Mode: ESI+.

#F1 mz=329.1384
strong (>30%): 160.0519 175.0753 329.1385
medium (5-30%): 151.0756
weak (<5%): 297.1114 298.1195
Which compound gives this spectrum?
Ion formula C19H21O5+; adduct and structure open. Likely class: Linear 1,3-diarylpropanoids. It comes off at 10.9 min.
Assigned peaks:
  329.1385 C19H21O5+ (precursor)
  297.1114 C18H17O4+ loss of CH4O
  175.0753 C11H11O2+
  160.0519 C10H8O2+•
  151.0756 C9H11O2+

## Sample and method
Mass spectrometer: Q Exactive
Preparation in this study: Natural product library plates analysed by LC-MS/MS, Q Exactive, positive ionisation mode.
Method: Q Exactive, positive mode
Material: natural product library plate
Dataset: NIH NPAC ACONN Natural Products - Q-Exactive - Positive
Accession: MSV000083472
